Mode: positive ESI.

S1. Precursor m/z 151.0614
[55.0295,66] "C2H3N2+ loss of C4H4N2O", [63.0483,25], [67.0291,25] "C3H3N2+ loss of C3H4N2O", [69.0448,24] "C3H5N2+ loss of C3H2N2O", [79.0291,17] "C4H3N2+ loss of C2H4N2O", [81.0447,25] "C4H5N2+ loss of C2H2N2O", [82.0400,41] "C3H4N3+ loss of C3H3NO", [87.0037,11], [94.0399,44] "C4H4N3+ loss of C2H3NO", [106.0401,34] "C5H4N3+ loss of CH3NO", [108.0555,24] "C5H6N3+ loss of HNCO", [110.0275,20], [110.0350,120] "C4H4N3O+ loss of C2H3N", [112.0505,12] "C4H6N3O+ loss of C2HN", [124.0506,31] "C5H6N3O+ loss of HCN", [128.0460,11], [133.0510,82] "C6H5N4+ loss of H2O", [151.0616,1000] "C6H7N4O+ (precursor)"
Result: The ion is C6H7N4O+. Elutes at 13.0 min. Energy setting: 53.

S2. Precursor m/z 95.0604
[54.0343,1000] "C3H4N+ loss of C2H3N"
Result: The ion is C5H7N2+. Elutes at 12.9 min. Energy setting: 53.

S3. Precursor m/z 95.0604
[54.0343,1000] "C3H4N+ loss of C2H3N"
Result: The ion is C5H7N2+. Elutes at 13.3 min. Energy setting: 53.

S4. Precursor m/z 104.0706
[58.0655,1000] "C3H8N+ loss of CH2O2", [60.0811,266] "C3H10N+ loss of CO2", [69.0337,68] "C4H5O+ loss of H2O + NH3", [86.0600,77] "C4H8NO+ loss of H2O", [87.0442,222] "C4H7O2+ loss of NH3", [104.0707,190] "C4H10NO2+ (precursor)"
Result: Likely formula C4H9NO2 ([M+H]+, ion C4H10NO2+). Elutes at 13.4 min. Energy setting: 53.

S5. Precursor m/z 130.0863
[56.0499,47] "C3H6N+ loss of C3H6O2", [57.0702,159] "C4H9+ loss of C2H3NO2", [60.0561,71], [67.0544,50] "C5H7+ loss of CH5NO2", [70.0653,125] "C4H8N+ loss of C2H4O2", [71.0129,872] "C3H3O2+ loss of C3H9N", [71.0606,41], [74.0965,175] "C4H12N+ loss of C2O2", [82.1110,40], [83.0491,62] "C5H7O+ loss of CH5NO", [84.0445,87] "C4H6NO+ loss of C2H6O", [84.0808,773] "C5H10N+ loss of CH2O2", [85.0399,48], [86.0599,69] "C4H8NO+ loss of C2H4O", [88.0394,1000] "C3H6NO2+ loss of C3H6", [88.0760,50] "C4H10NO+ loss of C2H2O", [112.0757,72] "C6H10NO+ loss of H2O", [130.0864,287] "C6H12NO2+ (precursor)"
Result: Likely formula C6H11NO2 ([M+H]+, ion C6H12NO2+). Elutes at 13.0 min. Energy setting: 53.
Ranked candidates for C6H11NO2 [M+H]+: Pipecolic acid, O=C(O)C1CCCCN1: 0.33 | 2-iminohexanoic acid, CCCCC(=N)C(=O)O: 0.04 | not listed: 0.63

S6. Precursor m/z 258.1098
[58.0654,53] "C3H8N+", [60.0810,215] "C3H10N+ loss of C5H11O6P", [71.0730,160], [86.0967,277] "C5H12N+ loss of C3H9O6P", [92.0035,117], [98.9843,331] "H4O4P+ loss of C8H17NO2", [104.1071,1000] "C5H14NO+ loss of C3H7O5P", [125.0004,277] "C2H6O4P+ loss of C6H15NO2", [181.8568,59], [184.0727,112] "C5H15NO4P+ loss of C3H6O2", [258.1100,255] "C8H21NO6P+ (precursor)"
Result: Glycero-3-phosphocholine, C8H20NO6P, [M+H]+, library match (level 2). SMILES C(O)(CO)COP(=O)([O-])OCC[N+](C)(C)C. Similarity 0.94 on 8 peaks. Elutes at 13.1 min. Energy setting: 53.

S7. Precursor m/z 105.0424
[58.0654,161], [59.0688,267], [60.0448,179], [64.0160,1000] "C2H3NNa+ loss of C2H3N"
Result: The ion is C4H6N2Na+. This ion alone may not settle the call. Elutes at 13.3 min. Energy setting: 53.

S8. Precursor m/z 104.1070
[58.0655,1000] "C3H8N+ loss of C2H6O", [60.0811,141] "C3H10N+ loss of C2H4O", [69.0335,58], [86.0602,49], [87.0441,137], [104.1071,446] "C5H14NO+ (precursor)"
Result: The ion is C5H14NO+. Possibly formed in the source. Elutes at 13.1 min. Energy setting: 53.

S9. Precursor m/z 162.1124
[50.9887,54], [56.0498,61] "C3H6N+ loss of C4H10O3", [58.0656,83] "C3H8N+ loss of C4H8O3", [60.0811,271] "C3H10N+ loss of C4H6O3", [65.0578,64], [84.0445,104] "C4H6NO+ loss of C3H10O2", [85.0284,85] "C4H5O2+ loss of C3H11NO", [92.0027,135], [102.0917,136] "C5H12NO+ loss of C2H4O2", [103.0392,341] "C4H7O3+ loss of C3H9N", [121.0653,77], [162.1130,1000] "C7H16NO3+ (precursor)"
Result: The ion is C7H16NO3+. Elutes at 13.3 min. Energy setting: 53.

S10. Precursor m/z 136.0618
[67.0293,44] "C3H3N2+ loss of C2H3N3", [91.0546,44], [92.0242,82] "C4H2N3+ loss of CH4N2", [94.0399,60] "C4H4N3+ loss of CH2N2", [119.0160,31], [119.0355,247] "C5H3N4+ loss of NH3", [133.1349,31], [136.0620,1000] "C5H6N5+ (precursor)"
Result: The ion is C5H6N5+. Elutes at 13.2 min. Energy setting: 53.

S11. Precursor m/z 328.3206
[57.0578,61], [57.0702,131] "C4H9+", [70.0653,140] "C4H8N+", [71.0855,101] "C5H11+", [72.0809,933] "C4H10N+", [77.8881,44], [90.0913,216] "C4H12NO+", [91.9998,71], [92.0048,78], [95.0851,52] "C7H11+", [96.1299,42], [283.2646,256], [328.3207,1000] "C20H42NO2+ (precursor)"
Result: Likely formula C20H41NO2 ([M+H]+, ion C20H42NO2+). Elutes at 13.0 min. Energy setting: 53.
Ranked candidates for C20H41NO2 [M+H]+: 2-(dimethylamino)ethyl hexadecanoate, CCCCCCCCCCCCCCCC(=O)OCCN(C)C: 0.16 | 1-(dimethylamino)ethyl hexadecanoate, CCCCCCCCCCCCCCCC(=O)OC(C)N(C)C: 0.09 | not listed: 0.75

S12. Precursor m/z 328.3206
[57.0701,135] "C4H9+", [67.0544,44] "C5H7+", [70.0652,78] "C4H8N+", [71.0856,49] "C5H11+", [72.0809,1000] "C4H10N+", [90.0915,197] "C4H12NO+", [92.0039,49], [139.9775,47], [161.1075,47], [163.0488,42], [176.1589,50], [283.2633,227] "C18H35O2+ loss of C2H7N", [328.3211,961] "C20H42NO2+ (precursor)"
Result: Likely formula C20H41NO2 ([M+H]+, ion C20H42NO2+). Elutes at 13.3 min. Energy setting: 53.
Ranked candidates for C20H41NO2 [M+H]+: 2-(dimethylamino)ethyl hexadecanoate, CCCCCCCCCCCCCCCC(=O)OCCN(C)C: 0.16 | 1-(dimethylamino)ethyl hexadecanoate, CCCCCCCCCCCCCCCC(=O)OC(C)N(C)C: 0.09 | not listed: 0.75

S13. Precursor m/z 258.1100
[56.0499,67] "C3H6N+", [58.0655,65] "C3H8N+", [60.0811,249] "C3H10N+ loss of C5H11O6P", [61.0845,46], [71.0731,302], [86.0965,467] "C5H12N+ loss of C3H9O6P", [87.0997,72], [88.0395,55], [98.9843,382] "H4O4P+ loss of C8H17NO2", [100.9886,270], [104.1071,1000] "C5H14NO+ loss of C3H7O5P", [105.1105,193], [106.1118,189], [124.9999,177] "C2H6O4P+ loss of C6H15NO2", [126.0038,47], [127.0043,257], [184.0732,81] "C5H15NO4P+ loss of C3H6O2", [186.0779,99]
Result: Formula C8H21NO6P, ion [M]+. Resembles Glycero-3-phosphocholine (C[N+](C)(C)CCOP(=O)(O)OCC(O)CO) but not peak for peak; possibly an isomer. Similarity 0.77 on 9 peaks. Elutes at 13.4 min. Energy setting: 53.

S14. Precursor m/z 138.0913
[65.9011,69], [66.0888,61], [91.0544,195] "C7H7+ loss of CH5NO", [93.0698,115] "C7H9+ loss of CH3NO", [95.0438,68], [95.0492,303] "C6H7O+ loss of C2H5N", [103.0542,240] "C8H7+ loss of H2O + NH3", [105.0449,124], [119.1383,83], [121.0649,1000] "C8H9O+ loss of NH3", [138.0916,149] "C8H12NO+ (precursor)"
Result: The ion is C8H12NO+. Elutes at 13.1 min. Energy setting: 53.

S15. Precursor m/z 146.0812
[53.0390,224] "C4H5+ loss of C2H7NO3", [55.0545,557] "C4H7+ loss of C2H5NO3", [56.0499,428] "C3H6N+ loss of C3H6O3", [57.0571,214], [62.9293,808], [64.0161,630], [72.0810,320] "C4H10N+ loss of C2H2O3", [81.0333,453] "C5H5O+ loss of CH7NO2", [82.0652,625] "C5H8N+ loss of CH2O2 + H2O", [84.0443,404] "C4H6NO+ loss of C2H6O2", [100.0758,1000] "C5H10NO+ loss of CH2O2", [100.1122,444], [105.0698,799], [111.0441,332] "C6H7O2+ loss of H2O + NH3", [128.0708,384] "C6H10NO2+ loss of H2O", [146.0817,561] "C6H12NO3+ (precursor)"
Result: The ion is C6H12NO3+. Elutes at 13.2 min. Energy setting: 53.

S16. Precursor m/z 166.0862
[91.0543,53] "C7H7+ benzyl/tropylium", [93.0699,40] "C7H9+ from *Cc1ccccc1", [95.0493,86] "C6H7O+ loss of C3H5NO", [103.0543,323] "C8H7+ loss of CH5NO2", [120.0809,1000] "C8H10N+ phenylalanine immonium"
Result: [M+H]+ of Phenylalanine (C9H11NO2); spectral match. NC(Cc1ccccc1)C(=O)O. Elutes at 13.1 min. Energy setting: 53.

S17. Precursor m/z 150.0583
[56.0499,937] "C3H6N+ loss of C2H6O2S", [61.0110,1000] "C2H5S+ loss of C3H7NO2", [74.0236,60] "C2H4NO2+ loss of C3H8S", [74.0602,46] "C3H8NO+ loss of C2H4OS", [82.9146,47], [87.0266,85] "C4H7S+ loss of CH5NO2", [92.0037,56], [102.0552,221] "C4H8NO2+ loss of CH4S", [104.0530,445] "C4H10NS+ loss of CH2O2", [133.0319,305] "C5H9O2S+ loss of NH3", [150.0585,83] "C5H12NO2S+ (precursor)"
Result: Putatively Methionine (C5H11NO2S, [M+H]+): OC(=O)C(N)CCSC. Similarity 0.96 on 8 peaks. Elutes at 13.2 min. Energy setting: 53.

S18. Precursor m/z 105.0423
[51.0523,81], [58.0512,80], [58.0654,149], [59.0687,284], [64.0160,1000] "C2H3NNa+ loss of C2H3N", [72.8965,78], [72.9342,108], [83.0246,91], [83.0694,80]
Result: The ion is C4H6N2Na+. This ion alone may not settle the call. Elutes at 12.9 min. Energy setting: 53.

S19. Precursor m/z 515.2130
[56.0499,61] "C3H6N+", [58.0655,57] "C3H8N+", [60.0811,255] "C3H10N+", [71.0731,260], [86.0965,407] "C5H12N+", [98.9843,400] "H4O4P+", [104.1071,1000] "C5H14NO+", [125.0000,365] "C2H6O4P+", [184.0735,148] "C5H15NO4P+", [258.1100,178] "C8H21NO6P+", [515.2135,516] "C16H41N2O12P2+ (precursor)"
Result: The ion is C16H41N2O12P2+. Likely class: Glycerophospholipids. Elutes at 13.4 min. Energy setting: 53.
Ranked candidates for C8H20NO6P [2M+H]+: Glycero-3-phosphocholine, C[N+](C)(C)CCOP(=O)([O-])OCC(O)CO: 0.30 | not listed: 0.70

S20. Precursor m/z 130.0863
[56.0499,77] "C3H6N+ loss of C3H6O2", [57.0703,106] "C4H9+ loss of C2H3NO2", [70.0651,96] "C4H8N+ loss of C2H4O2", [71.0129,671] "C3H3O2+ loss of C3H9N", [71.0604,69], [74.0964,100] "C4H12N+ loss of C2O2", [84.0808,527] "C5H10N+ loss of CH2O2", [85.0398,89], [85.0654,44] "C5H9O+ loss of CH3NO", [88.0394,1000] "C3H6NO2+ loss of C3H6", [92.0004,144], [130.0866,193] "C6H12NO2+ (precursor)"
Result: Likely formula C6H11NO2 ([M+H]+, ion C6H12NO2+). Elutes at 13.4 min. Energy setting: 53.
Ranked candidates for C6H11NO2 [M+H]+: CC(C)NC(=O)C=CO (in silico): 0.09 | 3-propoxyprop-2-enamide, CCCOC=CC(N)=O: 0.03 | 3-hydroxy-N-propylprop-2-enamide, CCCNC(=O)C=CO: 0.03 | not listed: 0.85

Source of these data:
Mass spectrometer: Thermo Q Exactive Orbitrap
Study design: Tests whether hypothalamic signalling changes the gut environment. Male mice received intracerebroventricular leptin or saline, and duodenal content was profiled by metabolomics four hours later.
Preparation in this study: Duodenal content extracted with acetone/acetonitrile/methanol with amino acid internal standards; HILIC (ZIC-HILIC) LC-MS/MS on Q Exactive Orbitrap, polarity switching, data-dependent MS2; QC-based normalization.
Run type: pooled QC
Run details: chromatography: HILIC; Merck SeQuant ZIC-HILIC (150 x 2.1 mm, 5 µm); treatment group: Quality Control; material: Duodenum
Study: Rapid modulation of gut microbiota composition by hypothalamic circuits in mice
